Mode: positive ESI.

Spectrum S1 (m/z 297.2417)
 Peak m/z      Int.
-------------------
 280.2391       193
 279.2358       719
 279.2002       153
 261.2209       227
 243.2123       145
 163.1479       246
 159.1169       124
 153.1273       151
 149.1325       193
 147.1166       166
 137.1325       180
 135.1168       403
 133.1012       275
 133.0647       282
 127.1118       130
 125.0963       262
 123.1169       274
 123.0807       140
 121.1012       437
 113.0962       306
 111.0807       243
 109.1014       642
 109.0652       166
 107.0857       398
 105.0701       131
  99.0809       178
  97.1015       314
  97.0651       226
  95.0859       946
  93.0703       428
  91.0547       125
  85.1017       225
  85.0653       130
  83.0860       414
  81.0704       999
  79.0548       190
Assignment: The ion is C18H33O3+. Estimated probability 1.00. Observed at 4.6 min.
Annotated peaks: 79.0548 = C6H7+; 81.0704 = C6H9+; 83.0860 = C6H11+; 85.0653 = C5H9O+; 85.1017 = C6H13+; 91.0547 = C7H7+; 93.0703 = C7H9+; 95.0859 = C7H11+; 97.0651 = C6H9O+; 97.1015 = C7H13+; 99.0809 = C6H11O+; 105.0701 = C8H9+; 107.0857 = C8H11+; 109.0652 = C7H9O+; 109.1014 = C8H13+; 111.0807 = C7H11O+; 113.0962 = C7H13O+; 121.1012 = C9H13+; 123.1169 = C9H15+; 127.1118 = C8H15O+; 133.0647 = C9H9O+; 133.1012 = C10H13+; 135.1168 = C10H15+; 137.1325 = C10H17+; 147.1166 = C11H15+; 149.1325 = C11H17+; 153.1273 = C10H17O+; 159.1169 = C12H15+; 163.1479 = C12H19+; 243.2123 = C18H27+ (3 H2O lost); 261.2209 = C18H29O+ (2 H2O lost)

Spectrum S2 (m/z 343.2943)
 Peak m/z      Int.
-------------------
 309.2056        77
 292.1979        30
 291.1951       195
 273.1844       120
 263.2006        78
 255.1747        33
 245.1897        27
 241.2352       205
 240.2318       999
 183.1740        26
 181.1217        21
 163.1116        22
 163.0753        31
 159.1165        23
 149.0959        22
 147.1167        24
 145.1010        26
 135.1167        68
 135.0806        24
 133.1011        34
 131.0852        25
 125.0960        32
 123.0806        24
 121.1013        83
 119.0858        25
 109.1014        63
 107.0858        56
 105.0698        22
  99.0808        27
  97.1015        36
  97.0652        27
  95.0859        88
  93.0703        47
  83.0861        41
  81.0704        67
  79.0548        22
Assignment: The ion is C19H39N2O3+. Estimated probability 0.99. Observed at 4.5 min.
Annotated peaks: 81.0704 = C6H9+; 83.0861 = C6H11+; 93.0703 = C7H9+; 95.0859 = C7H11+; 107.0858 = C8H11+; 109.1014 = C8H13+; 121.1013 = C9H13+; 135.1167 = C10H15+; 240.2318 = C15H30NO+

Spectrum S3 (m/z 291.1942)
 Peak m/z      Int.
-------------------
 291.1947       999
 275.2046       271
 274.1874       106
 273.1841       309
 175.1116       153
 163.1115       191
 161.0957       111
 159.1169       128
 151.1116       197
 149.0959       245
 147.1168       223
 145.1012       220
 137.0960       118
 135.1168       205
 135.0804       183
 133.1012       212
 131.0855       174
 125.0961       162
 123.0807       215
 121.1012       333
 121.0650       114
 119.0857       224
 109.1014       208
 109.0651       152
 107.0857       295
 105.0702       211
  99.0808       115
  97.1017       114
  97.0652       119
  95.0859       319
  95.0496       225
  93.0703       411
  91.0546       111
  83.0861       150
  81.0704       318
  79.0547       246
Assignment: The ion is C18H27O3+. Estimated probability 1.00. May be an in-source fragment of S2. Observed at 4.5 min.
Annotated peaks: 79.0547 = C6H7+; 81.0704 = C6H9+; 83.0861 = C6H11+; 91.0546 = C7H7+; 93.0703 = C7H9+; 95.0496 = C6H7O+; 95.0859 = C7H11+; 97.0652 = C6H9O+; 97.1017 = C7H13+; 99.0808 = C6H11O+; 105.0702 = C8H9+; 107.0857 = C8H11+; 109.0651 = C7H9O+; 109.1014 = C8H13+; 119.0857 = C9H11+; 121.0650 = C8H9O+; 121.1012 = C9H13+; 131.0855 = C10H11+; 133.1012 = C10H13+; 135.1168 = C10H15+; 137.0960 = C9H13O+; 145.1012 = C11H13+; 147.1168 = C11H15+; 149.0959 = C10H13O+; 151.1116 = C10H15O+; 159.1169 = C12H15+; 161.0957 = C11H13O+; 163.1115 = C11H15O+; 175.1116 = C12H15O+; 273.1841 = C18H25O2+ (H2O lost); 291.1947 = C18H27O3+ precursor

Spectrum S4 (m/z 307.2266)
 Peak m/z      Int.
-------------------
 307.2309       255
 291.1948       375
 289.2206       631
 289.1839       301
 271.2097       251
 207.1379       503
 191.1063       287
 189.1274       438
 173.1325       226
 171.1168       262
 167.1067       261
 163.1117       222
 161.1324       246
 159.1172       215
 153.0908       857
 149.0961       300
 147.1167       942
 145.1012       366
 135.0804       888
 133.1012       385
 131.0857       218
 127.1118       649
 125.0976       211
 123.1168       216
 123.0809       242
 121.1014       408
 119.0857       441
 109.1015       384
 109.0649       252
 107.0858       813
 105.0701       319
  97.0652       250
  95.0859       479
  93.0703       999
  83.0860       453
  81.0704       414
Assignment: C19H31O3+; most likely C19H30O3 as [M+H]+. No structure assigned. Estimated probability 0.80. Observed at 4.7 min.
Annotated peaks: 81.0704 = C6H9+; 83.0860 = C6H11+; 93.0703 = C7H9+; 95.0859 = C7H11+; 97.0652 = C6H9O+; 105.0701 = C8H9+; 107.0858 = C8H11+; 109.0649 = C7H9O+; 109.1015 = C8H13+; 119.0857 = C9H11+; 121.1014 = C9H13+; 123.1168 = C9H15+; 127.1118 = C8H15O+; 131.0857 = C10H11+; 133.1012 = C10H13+; 145.1012 = C11H13+; 147.1167 = C11H15+; 149.0961 = C10H13O+; 153.0908 = C9H13O2+; 159.1172 = C12H15+; 161.1324 = C12H17+; 163.1117 = C11H15O+; 167.1067 = C10H15O2+; 173.1325 = C13H17+; 189.1274 = C13H17O+; 191.1063 = C12H15O2+; 207.1379 = C13H19O2+; 291.1948 = C18H27O3+ (CH4 lost)

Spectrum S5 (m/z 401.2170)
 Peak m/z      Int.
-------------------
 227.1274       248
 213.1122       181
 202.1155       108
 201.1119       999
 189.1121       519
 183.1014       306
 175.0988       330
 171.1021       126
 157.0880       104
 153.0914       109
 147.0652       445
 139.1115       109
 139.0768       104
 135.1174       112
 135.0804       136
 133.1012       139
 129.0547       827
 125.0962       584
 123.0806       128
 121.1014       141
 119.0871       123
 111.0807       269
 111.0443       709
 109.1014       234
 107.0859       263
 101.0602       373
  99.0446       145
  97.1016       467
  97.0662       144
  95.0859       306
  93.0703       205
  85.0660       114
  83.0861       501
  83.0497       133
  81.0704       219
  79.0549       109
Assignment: The ion is C20H33O8+. Estimated probability 0.91. Observed at 4.8 min.
Annotated peaks: 79.0549 = C6H7+; 81.0704 = C6H9+; 83.0497 = C5H7O+; 83.0861 = C6H11+; 93.0703 = C7H9+; 95.0859 = C7H11+; 97.1016 = C7H13+; 99.0446 = C5H7O2+; 101.0602 = C5H9O2+; 107.0859 = C8H11+; 109.1014 = C8H13+; 111.0443 = C6H7O2+; 111.0807 = C7H11O+; 121.1014 = C9H13+; 129.0547 = C6H9O3+; 133.1012 = C10H13+; 135.1174 = C10H15+; 139.1115 = C9H15O+; 147.0652 = C6H11O4+; 153.0914 = C9H13O2+; 171.1021 = C9H15O3+; 183.1014 = C10H15O3+; 189.1121 = C9H17O4+; 201.1119 = C10H17O4+; 213.1122 = C11H17O4+; 227.1274 = C12H19O4+

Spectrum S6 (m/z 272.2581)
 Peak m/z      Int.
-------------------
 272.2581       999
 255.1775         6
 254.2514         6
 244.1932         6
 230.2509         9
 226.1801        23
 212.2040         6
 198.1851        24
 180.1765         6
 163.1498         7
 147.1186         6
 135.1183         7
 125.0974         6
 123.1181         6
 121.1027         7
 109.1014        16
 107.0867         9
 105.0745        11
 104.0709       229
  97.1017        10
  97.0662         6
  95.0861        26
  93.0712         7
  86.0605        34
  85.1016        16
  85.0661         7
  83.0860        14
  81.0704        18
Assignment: C16H34NO2+; most likely C16H33NO2 as [M+H]+. No structure assigned. Estimated probability 0.90. Observed at 4.8 min.
Annotated peaks: 81.0704 = C6H9+; 83.0860 = C6H11+; 85.1016 = C6H13+; 86.0605 = C4H8NO+; 95.0861 = C7H11+; 97.1017 = C7H13+; 104.0709 = C4H10NO2+; 109.1014 = C8H13+; 198.1851 = C12H24NO+ (C4H10O lost); 272.2581 = C16H34NO2+ precursor

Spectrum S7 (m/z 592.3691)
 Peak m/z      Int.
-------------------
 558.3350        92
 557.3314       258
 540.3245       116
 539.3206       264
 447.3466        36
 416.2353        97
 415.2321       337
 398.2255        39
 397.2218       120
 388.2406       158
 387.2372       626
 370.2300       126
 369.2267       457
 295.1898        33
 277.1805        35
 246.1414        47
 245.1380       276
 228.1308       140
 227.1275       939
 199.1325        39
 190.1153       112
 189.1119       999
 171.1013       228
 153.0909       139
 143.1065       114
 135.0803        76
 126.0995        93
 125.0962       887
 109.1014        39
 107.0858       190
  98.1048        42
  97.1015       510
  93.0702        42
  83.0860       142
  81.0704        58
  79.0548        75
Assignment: C29H54NO11+; most likely C29H50O11 as [M+NH4]+. No structure assigned. Estimated probability 1.00. Observed at 4.8 min.
Annotated peaks: 79.0548 = C6H7+; 81.0704 = C6H9+; 83.0860 = C6H11+; 93.0702 = C7H9+; 97.1015 = C7H13+; 107.0858 = C8H11+; 143.1065 = C8H15O2+; 153.0909 = C9H13O2+; 171.1013 = C9H15O3+; 189.1119 = C9H17O4+; 227.1275 = C12H19O4+; 245.1380 = C12H21O5+; 369.2267 = C20H33O6+; 387.2372 = C20H35O7+; 415.2321 = C21H35O8+; 539.3206 = C29H47O9+ (2 H2O + NH3 lost); 557.3314 = C29H49O10+ (H2O + NH3 lost)

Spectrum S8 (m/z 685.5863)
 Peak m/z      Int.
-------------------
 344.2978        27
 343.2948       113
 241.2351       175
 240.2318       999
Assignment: The ion is C38H77N4O6+. Estimated probability 0.97. Observed at 4.3 min.
Candidates for C19H38N2O3 [2M+H]+, with the chance of each: Lauramidopropyl betaine, CCCCCCCCCCCC(=O)NCCC[N+](C)(C)CC(=O)[O-] (0.30); other (0.70)
Annotated peaks: 240.2318 = C15H30NO+; 343.2948 = C19H39N2O3+

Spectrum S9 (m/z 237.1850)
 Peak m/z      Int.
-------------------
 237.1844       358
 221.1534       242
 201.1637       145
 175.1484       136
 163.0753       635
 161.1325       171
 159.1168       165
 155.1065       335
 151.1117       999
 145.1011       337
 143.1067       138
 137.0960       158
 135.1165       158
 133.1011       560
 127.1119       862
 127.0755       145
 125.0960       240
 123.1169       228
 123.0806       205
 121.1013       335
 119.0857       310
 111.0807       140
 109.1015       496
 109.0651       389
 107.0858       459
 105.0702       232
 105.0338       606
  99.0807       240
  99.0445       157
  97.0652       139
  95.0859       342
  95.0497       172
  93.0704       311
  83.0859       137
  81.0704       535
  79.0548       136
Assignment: C15H25O2+; most likely C15H24O2 as [M+H]+. No structure assigned. Estimated probability 0.98. Observed at 4.4 min.
Annotated peaks: 79.0548 = C6H7+; 81.0704 = C6H9+; 83.0859 = C6H11+; 93.0704 = C7H9+; 95.0497 = C6H7O+; 95.0859 = C7H11+; 97.0652 = C6H9O+; 99.0445 = C5H7O2+; 99.0807 = C6H11O+; 105.0338 = C7H5O+; 105.0702 = C8H9+; 107.0858 = C8H11+; 109.0651 = C7H9O+; 109.1015 = C8H13+; 111.0807 = C7H11O+; 119.0857 = C9H11+; 121.1013 = C9H13+; 123.1169 = C9H15+; 127.0755 = C7H11O2+; 127.1119 = C8H15O+; 133.1011 = C10H13+; 135.1165 = C10H15+; 137.0960 = C9H13O+; 143.1067 = C8H15O2+ (C7H10 lost); 151.1117 = C10H15O+ (C5H10O lost); 155.1065 = C9H15O2+ (C6H10 lost); 159.1168 = C12H15+ (C3H10O2 lost); 161.1325 = C12H17+ (C3H8O2 lost); 175.1484 = C13H19+ (C2H6O2 lost); 201.1637 = C15H21+ (2 H2O lost); 221.1534 = C14H21O2+ (CH4 lost); 237.1844 = C15H25O2+ precursor

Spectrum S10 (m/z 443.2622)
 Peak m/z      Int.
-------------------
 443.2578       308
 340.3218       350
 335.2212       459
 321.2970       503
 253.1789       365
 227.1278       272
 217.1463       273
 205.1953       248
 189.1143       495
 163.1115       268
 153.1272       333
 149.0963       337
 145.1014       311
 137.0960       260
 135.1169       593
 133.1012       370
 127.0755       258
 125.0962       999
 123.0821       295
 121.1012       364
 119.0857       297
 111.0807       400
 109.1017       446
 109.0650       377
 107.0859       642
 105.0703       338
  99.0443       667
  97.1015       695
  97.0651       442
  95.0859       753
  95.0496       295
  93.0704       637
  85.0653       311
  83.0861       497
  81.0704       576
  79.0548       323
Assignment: The ion is C23H39O8+. Estimated probability 0.94. Observed at 4.6 min.
Annotated peaks: 79.0548 = C6H7+; 81.0704 = C6H9+; 83.0861 = C6H11+; 85.0653 = C5H9O+; 93.0704 = C7H9+; 95.0496 = C6H7O+; 95.0859 = C7H11+; 97.0651 = C6H9O+; 97.1015 = C7H13+; 99.0443 = C5H7O2+; 105.0703 = C8H9+; 107.0859 = C8H11+; 109.0650 = C7H9O+; 109.1017 = C8H13+; 111.0807 = C7H11O+; 119.0857 = C9H11+; 121.1012 = C9H13+; 127.0755 = C7H11O2+; 133.1012 = C10H13+; 135.1169 = C10H15+; 137.0960 = C9H13O+; 145.1014 = C11H13+; 149.0963 = C10H13O+; 153.1272 = C10H17O+; 163.1115 = C11H15O+; 205.1953 = C15H25+; 227.1278 = C12H19O4+; 253.1789 = C15H25O3+; 335.2212 = C20H31O4+

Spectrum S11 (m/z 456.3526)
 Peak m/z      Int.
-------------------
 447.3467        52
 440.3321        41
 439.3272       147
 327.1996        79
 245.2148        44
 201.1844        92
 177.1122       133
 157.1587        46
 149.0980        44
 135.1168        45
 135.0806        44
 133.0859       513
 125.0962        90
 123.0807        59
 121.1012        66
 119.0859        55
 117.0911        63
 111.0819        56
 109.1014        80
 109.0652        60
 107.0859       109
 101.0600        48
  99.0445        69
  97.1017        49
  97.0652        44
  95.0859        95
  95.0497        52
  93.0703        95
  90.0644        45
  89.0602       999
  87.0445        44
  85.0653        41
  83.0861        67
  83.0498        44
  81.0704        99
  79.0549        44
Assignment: C22H50NO8+; most likely C22H46O8 as [M+NH4]+. No structure assigned. Likely class: Organooxygen compounds. Estimated probability 0.96. Observed at 4.8 min.
Candidates for C22H46O8 [M+NH4]+, with the chance of each: CCCCCCCCOCCOCCOCCOCCOCCOCCOCCO (0.50); CCCCC(CC)COCCOCCOCCOCCOCCOCCOCCO (0.07); other (0.43)
Annotated peaks: 79.0549 = C6H7+; 81.0704 = C6H9+; 83.0498 = C5H7O+; 83.0861 = C6H11+; 85.0653 = C5H9O+; 87.0445 = C4H7O2+; 89.0602 = C4H9O2+; 93.0703 = C7H9+; 95.0497 = C6H7O+; 95.0859 = C7H11+; 97.0652 = C6H9O+; 97.1017 = C7H13+; 99.0445 = C5H7O2+; 101.0600 = C5H9O2+; 107.0859 = C8H11+; 109.0652 = C7H9O+; 109.1014 = C8H13+; 117.0911 = C6H13O2+; 119.0859 = C9H11+; 121.1012 = C9H13+; 133.0859 = C6H13O3+; 135.1168 = C10H15+; 157.1587 = C10H21O+; 177.1122 = C8H17O4+; 201.1844 = C12H25O2+; 439.3272 = C22H47O8+ (NH3 lost)

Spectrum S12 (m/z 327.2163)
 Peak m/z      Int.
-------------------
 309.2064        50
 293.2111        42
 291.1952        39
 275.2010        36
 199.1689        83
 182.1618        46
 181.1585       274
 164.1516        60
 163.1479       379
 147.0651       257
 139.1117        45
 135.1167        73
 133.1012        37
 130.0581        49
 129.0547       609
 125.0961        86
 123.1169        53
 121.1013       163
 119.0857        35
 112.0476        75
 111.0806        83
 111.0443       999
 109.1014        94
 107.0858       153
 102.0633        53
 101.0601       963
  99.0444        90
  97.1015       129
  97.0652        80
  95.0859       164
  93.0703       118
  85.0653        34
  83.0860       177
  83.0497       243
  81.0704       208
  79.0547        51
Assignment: Best ion formula, uncertain: C18H31O5+. Estimated probability 0.85. Observed at 4.8 min.
Annotated peaks: 79.0547 = C6H7+; 81.0704 = C6H9+; 83.0497 = C5H7O+; 83.0860 = C6H11+; 93.0703 = C7H9+; 95.0859 = C7H11+; 97.0652 = C6H9O+; 97.1015 = C7H13+; 99.0444 = C5H7O2+; 101.0601 = C5H9O2+; 107.0858 = C8H11+; 109.1014 = C8H13+; 111.0443 = C6H7O2+; 111.0806 = C7H11O+; 121.1013 = C9H13+; 123.1169 = C9H15+; 129.0547 = C6H9O3+; 135.1167 = C10H15+; 139.1117 = C9H15O+; 147.0651 = C6H11O4+; 163.1479 = C12H19+; 181.1585 = C12H21O+; 199.1689 = C12H23O2+; 309.2064 = C18H29O4+ (H2O lost)

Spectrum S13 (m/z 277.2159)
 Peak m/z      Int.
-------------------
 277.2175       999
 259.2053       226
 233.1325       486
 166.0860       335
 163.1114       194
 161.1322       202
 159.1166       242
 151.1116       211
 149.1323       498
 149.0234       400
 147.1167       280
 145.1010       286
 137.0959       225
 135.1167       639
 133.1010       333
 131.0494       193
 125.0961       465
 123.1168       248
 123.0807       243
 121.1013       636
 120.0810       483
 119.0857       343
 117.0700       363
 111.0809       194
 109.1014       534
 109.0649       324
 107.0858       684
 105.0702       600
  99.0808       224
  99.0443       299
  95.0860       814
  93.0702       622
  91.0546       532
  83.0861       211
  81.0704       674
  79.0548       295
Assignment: Precursor ion composition C18H29O2+; no structure assigned. Observed at 4.4 min.
Annotated peaks: 79.0548 = C6H7+; 81.0704 = C6H9+; 83.0861 = C6H11+; 91.0546 = C7H7+; 93.0702 = C7H9+; 95.0860 = C7H11+; 99.0443 = C5H7O2+; 99.0808 = C6H11O+; 105.0702 = C8H9+; 107.0858 = C8H11+; 109.0649 = C7H9O+; 109.1014 = C8H13+; 111.0809 = C7H11O+; 117.0700 = C9H9+; 119.0857 = C9H11+; 121.1013 = C9H13+; 123.1168 = C9H15+; 131.0494 = C9H7O+; 133.1010 = C10H13+; 135.1167 = C10H15+; 137.0959 = C9H13O+; 145.1010 = C11H13+; 147.1167 = C11H15+; 149.1323 = C11H17+; 151.1116 = C10H15O+; 159.1166 = C12H15+; 161.1322 = C12H17+; 163.1114 = C11H15O+; 259.2053 = C18H27O+ (H2O lost); 277.2175 = C18H29O2+ precursor

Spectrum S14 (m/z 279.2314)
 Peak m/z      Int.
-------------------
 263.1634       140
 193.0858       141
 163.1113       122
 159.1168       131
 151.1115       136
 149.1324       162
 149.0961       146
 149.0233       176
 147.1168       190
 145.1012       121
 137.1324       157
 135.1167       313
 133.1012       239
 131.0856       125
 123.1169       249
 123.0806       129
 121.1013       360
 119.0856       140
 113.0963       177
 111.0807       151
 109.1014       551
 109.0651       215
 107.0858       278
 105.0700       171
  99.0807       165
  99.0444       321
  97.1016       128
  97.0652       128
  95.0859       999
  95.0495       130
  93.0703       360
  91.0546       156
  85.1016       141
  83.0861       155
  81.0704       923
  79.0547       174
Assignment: [M+H]+ of FA 18:3, C18H30O2; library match, given at the level the spectrum supports. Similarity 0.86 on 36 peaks. Observed at 4.5 min.
Annotated peaks: 79.0547 = C6H7+; 81.0704 = C6H9+; 83.0861 = C6H11+; 91.0546 = C7H7+; 93.0703 = C7H9+; 95.0859 = C7H11+; 97.0652 = C6H9O+; 97.1016 = C7H13+; 99.0807 = C6H11O+; 105.0700 = C8H9+; 107.0858 = C8H11+; 109.0651 = C7H9O+; 109.1014 = C8H13+; 111.0807 = C7H11O+; 119.0856 = C9H11+; 121.1013 = C9H13+; 123.1169 = C9H15+; 131.0856 = C10H11+; 133.1012 = C10H13+; 135.1167 = C10H15+; 137.1324 = C10H17+; 145.1012 = C11H13+; 147.1168 = C11H15+; 149.0961 = C10H13O+; 149.1324 = C11H17+; 151.1115 = C10H15O+; 163.1113 = C11H15O+

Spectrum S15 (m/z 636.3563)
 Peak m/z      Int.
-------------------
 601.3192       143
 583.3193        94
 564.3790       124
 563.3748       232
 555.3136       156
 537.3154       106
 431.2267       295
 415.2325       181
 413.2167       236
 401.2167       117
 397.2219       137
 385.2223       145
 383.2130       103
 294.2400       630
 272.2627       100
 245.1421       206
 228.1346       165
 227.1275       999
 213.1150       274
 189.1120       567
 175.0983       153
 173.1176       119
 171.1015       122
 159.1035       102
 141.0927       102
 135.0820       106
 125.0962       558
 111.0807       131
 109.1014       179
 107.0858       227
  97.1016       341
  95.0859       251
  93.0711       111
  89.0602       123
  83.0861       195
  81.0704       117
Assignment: The ion is C30H54NO13+. Estimated probability 0.98. Observed at 4.6 min.
Annotated peaks: 81.0704 = C6H9+; 83.0861 = C6H11+; 89.0602 = C4H9O2+; 95.0859 = C7H11+; 97.1016 = C7H13+; 107.0858 = C8H11+; 109.1014 = C8H13+; 111.0807 = C7H11O+; 159.1035 = C11H13N+•; 171.1015 = C9H15O3+; 173.1176 = C9H17O3+; 175.0983 = C11H13NO+•; 189.1120 = C9H17O4+; 213.1150 = C14H15NO+•; 227.1275 = C12H19O4+; 245.1421 = C15H19NO2+•; 385.2223 = C20H33O7+; 397.2219 = C21H33O7+; 401.2167 = C20H33O8+; 413.2167 = C21H33O8+; 415.2325 = C21H35O8+; 431.2267 = C21H35O9+; 555.3136 = C29H47O10+ (CH7NO3 lost); 601.3192 = C30H49O12+ (H2O + NH3 lost)

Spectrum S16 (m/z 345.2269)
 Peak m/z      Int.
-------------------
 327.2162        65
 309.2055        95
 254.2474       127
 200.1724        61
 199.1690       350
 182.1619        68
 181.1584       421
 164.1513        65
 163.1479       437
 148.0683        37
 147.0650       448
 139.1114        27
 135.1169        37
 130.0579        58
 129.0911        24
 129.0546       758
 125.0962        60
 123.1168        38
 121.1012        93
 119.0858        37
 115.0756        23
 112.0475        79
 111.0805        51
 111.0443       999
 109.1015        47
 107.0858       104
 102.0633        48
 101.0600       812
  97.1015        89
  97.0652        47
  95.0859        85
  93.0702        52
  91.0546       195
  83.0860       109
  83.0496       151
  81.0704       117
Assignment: C18H33O6+; most likely C18H32O6 as [M+H]+. No structure assigned. Estimated probability 0.99. Observed at 4.9 min.
Candidates for C18H32O6 [M+H]+, with the chance of each: O=C(O)CCCCCCCCCCCOC(=O)CCCCC(=O)O (in silico) (0.12); other (0.88)
Annotated peaks: 81.0704 = C6H9+; 83.0496 = C5H7O+; 83.0860 = C6H11+; 91.0546 = C7H7+; 93.0702 = C7H9+; 95.0859 = C7H11+; 97.0652 = C6H9O+; 97.1015 = C7H13+; 101.0600 = C5H9O2+; 107.0858 = C8H11+; 109.1015 = C8H13+; 111.0443 = C6H7O2+; 111.0805 = C7H11O+; 121.1012 = C9H13+; 129.0546 = C6H9O3+; 147.0650 = C6H11O4+; 163.1479 = C12H19+; 181.1584 = C12H21O+; 199.1690 = C12H23O2+; 309.2055 = C18H29O4+ (2 H2O lost); 327.2162 = C18H31O5+ (H2O lost)

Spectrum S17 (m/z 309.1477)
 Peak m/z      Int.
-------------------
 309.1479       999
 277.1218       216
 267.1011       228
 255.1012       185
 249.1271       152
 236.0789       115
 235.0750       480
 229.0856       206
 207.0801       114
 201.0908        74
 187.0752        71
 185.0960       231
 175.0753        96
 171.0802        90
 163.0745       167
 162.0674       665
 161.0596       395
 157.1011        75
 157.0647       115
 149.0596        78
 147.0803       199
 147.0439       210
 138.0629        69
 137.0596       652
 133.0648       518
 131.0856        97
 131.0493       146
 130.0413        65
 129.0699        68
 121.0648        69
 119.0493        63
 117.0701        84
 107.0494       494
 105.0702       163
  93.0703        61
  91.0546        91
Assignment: The ion is C20H21O3+. Estimated probability 0.98. Observed at 4.5 min.
Annotated peaks: 91.0546 = C7H7+; 93.0703 = C7H9+; 105.0702 = C8H9+; 107.0494 = C7H7O+; 117.0701 = C9H9+; 119.0493 = C8H7O+; 121.0648 = C8H9O+; 129.0699 = C10H9+; 131.0493 = C9H7O+; 131.0856 = C10H11+; 133.0648 = C9H9O+; 137.0596 = C8H9O2+; 147.0439 = C9H7O2+; 147.0803 = C10H11O+; 149.0596 = C9H9O2+; 157.0647 = C11H9O+; 157.1011 = C12H13+; 161.0596 = C10H9O2+; 162.0674 = C10H10O2+•; 163.0745 = C10H11O2+; 171.0802 = C12H11O+; 175.0753 = C11H11O2+; 185.0960 = C13H13O+; 187.0752 = C12H11O2+; 201.0908 = C13H13O2+; 207.0801 = C15H11O+; 229.0856 = C14H13O3+ (C6H8 lost); 235.0750 = C16H11O2+ (C4H10O lost); 249.1271 = C18H17O+ (C2H4O2 lost); 255.1012 = C16H15O3+ (C4H6 lost); 267.1011 = C17H15O3+ (C3H6 lost); 277.1218 = C19H17O2+ (CH4O lost); 309.1479 = C20H21O3+ precursor

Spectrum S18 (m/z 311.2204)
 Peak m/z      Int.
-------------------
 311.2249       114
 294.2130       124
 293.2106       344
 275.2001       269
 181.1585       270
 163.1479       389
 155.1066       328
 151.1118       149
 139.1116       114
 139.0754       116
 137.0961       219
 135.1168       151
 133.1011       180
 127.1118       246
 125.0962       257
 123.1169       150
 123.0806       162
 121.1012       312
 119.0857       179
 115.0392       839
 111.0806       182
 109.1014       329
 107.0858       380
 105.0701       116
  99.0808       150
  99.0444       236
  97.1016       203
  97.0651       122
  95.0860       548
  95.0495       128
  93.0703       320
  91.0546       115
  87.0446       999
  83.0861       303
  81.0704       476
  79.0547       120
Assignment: The ion is C18H31O4+. Estimated probability 1.00. Observed at 4.7 min.
Annotated peaks: 79.0547 = C6H7+; 81.0704 = C6H9+; 83.0861 = C6H11+; 87.0446 = C4H7O2+; 91.0546 = C7H7+; 93.0703 = C7H9+; 95.0495 = C6H7O+; 95.0860 = C7H11+; 97.0651 = C6H9O+; 97.1016 = C7H13+; 99.0444 = C5H7O2+; 99.0808 = C6H11O+; 105.0701 = C8H9+; 107.0858 = C8H11+; 109.1014 = C8H13+; 111.0806 = C7H11O+; 115.0392 = C5H7O3+; 119.0857 = C9H11+; 121.1012 = C9H13+; 123.1169 = C9H15+; 127.1118 = C8H15O+; 133.1011 = C10H13+; 135.1168 = C10H15+; 137.0961 = C9H13O+; 139.0754 = C8H11O2+; 139.1116 = C9H15O+; 151.1118 = C10H15O+; 155.1066 = C9H15O2+; 163.1479 = C12H19+; 181.1585 = C12H21O+; 275.2001 = C18H27O2+ (2 H2O lost); 293.2106 = C18H29O3+ (H2O lost); 311.2249 = C18H31O4+ precursor

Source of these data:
Source given for the study: environmental samples
MS platform: Q-Exactive
Preparation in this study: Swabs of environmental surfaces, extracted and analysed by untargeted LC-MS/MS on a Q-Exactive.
Setting: human habitat
Material: environmental swab
Title: MS Human Habitat Group 2
